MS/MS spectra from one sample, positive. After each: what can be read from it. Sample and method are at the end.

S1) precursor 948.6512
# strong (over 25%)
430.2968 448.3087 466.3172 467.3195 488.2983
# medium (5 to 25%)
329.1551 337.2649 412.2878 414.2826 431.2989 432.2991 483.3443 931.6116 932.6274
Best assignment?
Ion formula C52H90N3O12+; adduct and structure open. Another ion of the same compound would help confirm this. (p = 0.93). RT = 5.1 min.
Peak assignments: 337.2649: C23H33N2+; 412.2878: C19H42NO8+; 431.2989: C23H43O7+; 432.2991: C28H38N3O+; 466.3172: C26H44NO6+

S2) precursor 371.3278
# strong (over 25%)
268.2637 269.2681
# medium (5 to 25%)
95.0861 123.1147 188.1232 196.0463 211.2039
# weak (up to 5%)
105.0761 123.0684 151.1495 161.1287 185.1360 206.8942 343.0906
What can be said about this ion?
Ion formula C21H43N2O3+; adduct and structure open. (p = 0.97). RT = 6.1 min.
Peak assignments: 95.0861: C7H11+; 161.1287: C7H17N2O2+; 211.2039: C14H27O+; 268.2637: C17H34NO+

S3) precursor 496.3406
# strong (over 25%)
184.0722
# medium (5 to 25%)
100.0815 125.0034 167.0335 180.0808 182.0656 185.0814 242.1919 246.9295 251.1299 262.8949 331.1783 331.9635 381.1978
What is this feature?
Ion formula C24H51NO7P+; adduct and structure open. (p = 0.99). RT = 6.6 min.
Peak assignments: 167.0335: C8H7O4+; 180.0808: C13H10N+; 184.0722: C5H15NO4P+; 185.0814: C9H13O4+

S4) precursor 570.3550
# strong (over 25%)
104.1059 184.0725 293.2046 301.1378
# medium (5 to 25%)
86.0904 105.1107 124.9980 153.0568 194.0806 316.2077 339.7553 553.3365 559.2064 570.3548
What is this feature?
[M+H]+ of LPC 22:5, C30H52NO7P (rule-based lipid annotation). Double-bond position and branching are not determined. RT = 6.9 min.
Peak assignments: 104.1059: C5H14NO+; 153.0568: C11H7N+•; 184.0725: C5H15NO4P+; 194.0806: C10H12NO3+; 570.3548: precursor

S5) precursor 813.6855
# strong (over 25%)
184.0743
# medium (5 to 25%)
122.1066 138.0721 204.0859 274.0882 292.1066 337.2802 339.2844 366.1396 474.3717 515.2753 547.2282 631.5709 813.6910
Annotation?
[M+H]+ of SM 42:2;O2, C47H93N2O6P (rule-based lipid annotation). RT = 7.7 min.
Peak assignments: 474.3717: C26H53NO4P+; 813.6910: precursor

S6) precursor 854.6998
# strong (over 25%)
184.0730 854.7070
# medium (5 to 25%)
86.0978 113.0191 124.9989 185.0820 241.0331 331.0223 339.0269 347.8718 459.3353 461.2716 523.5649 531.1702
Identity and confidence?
[M+H]+ of PC O-42:3, C50H96NO7P (rule-based lipid annotation). Sum composition; the individual chains are not resolved. RT = 7.9 min.
Peak assignments: 124.9989: C2H6O4P+; 184.0730: C5H15NO4P+; 185.0820: C9H13O4+; 854.7070: precursor

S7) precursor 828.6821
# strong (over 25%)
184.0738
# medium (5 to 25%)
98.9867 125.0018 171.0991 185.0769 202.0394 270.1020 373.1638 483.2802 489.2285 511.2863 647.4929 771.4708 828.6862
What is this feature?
ether phosphatidylcholine; PC O-40:2; C48H94NO7P; [M+H]+. RT = 7.9 min.
Peak assignments: 184.0738: C5H15NO4P+; 828.6862: precursor

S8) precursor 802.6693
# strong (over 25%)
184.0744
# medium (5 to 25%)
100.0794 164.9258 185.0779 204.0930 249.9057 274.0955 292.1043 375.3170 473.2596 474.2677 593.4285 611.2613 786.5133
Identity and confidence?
Lipid: PC O-38:1 (C46H92NO7P, [M+H]+). Only the total of carbons and double bonds is known. RT = 8.0 min

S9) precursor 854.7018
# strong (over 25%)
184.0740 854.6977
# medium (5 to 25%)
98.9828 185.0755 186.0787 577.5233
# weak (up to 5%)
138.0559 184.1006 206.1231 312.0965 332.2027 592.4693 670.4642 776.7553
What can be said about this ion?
Level 3: PC O-42:3 | C50H96NO7P | [M+H]+. Sum composition; the individual chains are not resolved. RT = 8.4 min.
Peak assignments: 98.9828: H4O4P+; 138.0559: C7H8NO2+; 332.2027: C23H26NO+; 592.4693: C32H67NO6P+; 854.6977: precursor

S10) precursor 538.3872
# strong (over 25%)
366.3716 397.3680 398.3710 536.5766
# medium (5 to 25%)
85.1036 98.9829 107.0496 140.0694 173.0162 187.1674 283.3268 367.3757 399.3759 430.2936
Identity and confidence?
LPE 22:0, C27H56NO7P, [M+H]+; lysophosphatidylethanolamine by its class-specific fragments. Branching and the place of the chain on the backbone are not determined. RT = 8.9 min.
Peak assignments: 98.9829: H4O4P+; 107.0496: C7H7O+; 140.0694: C7H10NO2+; 366.3716: C24H48NO+; 397.3680: C25H49O3+; 430.2936: C19H45NO7P+

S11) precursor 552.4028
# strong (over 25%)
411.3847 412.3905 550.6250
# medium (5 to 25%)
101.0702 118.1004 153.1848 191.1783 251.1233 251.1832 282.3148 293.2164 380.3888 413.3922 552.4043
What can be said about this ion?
[M+H]+ of LPE 23:0, C28H58NO7P (rule-based lipid annotation). The spectrum gives chain length, not branching or attachment site. RT = 9.4 min.
Peak assignments: 191.1783: C14H23+; 282.3148: C19H40N+; 380.3888: C25H50NO+; 411.3847: C26H51O3+; 552.4043: precursor

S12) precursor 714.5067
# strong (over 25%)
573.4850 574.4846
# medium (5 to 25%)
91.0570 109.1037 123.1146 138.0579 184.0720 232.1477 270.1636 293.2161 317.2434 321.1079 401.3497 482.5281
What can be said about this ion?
Ion formula C39H73NO8P+; adduct and structure open. Class: Glycerophospholipids. (p = 0.98). RT = 9.6 min.
Peak assignments: 184.0720: C5H15NO4P+; 321.1079: C13H22O7P+; 482.5281: C32H68NO+; 573.4850: C37H65O4+; 574.4846: C36H64NO4+

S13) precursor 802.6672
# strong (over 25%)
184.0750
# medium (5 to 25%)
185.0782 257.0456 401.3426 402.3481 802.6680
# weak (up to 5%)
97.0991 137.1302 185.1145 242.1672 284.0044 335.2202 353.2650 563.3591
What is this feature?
Lipid: PC O-38:1 (C46H92NO7P, [M+H]+). RT = 9.7 min.
Peak assignments: 184.0750: C12H10NO+; 335.2202: C20H31O4+; 401.3426: C27H45O2+; 802.6680: precursor

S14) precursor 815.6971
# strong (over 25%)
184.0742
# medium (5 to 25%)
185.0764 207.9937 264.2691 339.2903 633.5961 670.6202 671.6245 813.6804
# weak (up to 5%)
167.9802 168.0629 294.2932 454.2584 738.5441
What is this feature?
SM 42:1;O2, C47H95N2O6P, [M+H]+; sphingomyelin by its class-specific fragments. Only the total of carbons and double bonds is known. RT = 13.3 min.
Peak assignments: 264.2691: C18H34N+

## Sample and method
Mass spectrometer: maXis
Study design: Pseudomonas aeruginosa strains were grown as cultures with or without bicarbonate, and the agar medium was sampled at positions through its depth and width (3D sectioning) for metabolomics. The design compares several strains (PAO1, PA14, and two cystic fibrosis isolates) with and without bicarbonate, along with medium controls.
This injection: run type: medium control
Study: Bicarbonate and Pseudomonas 3D
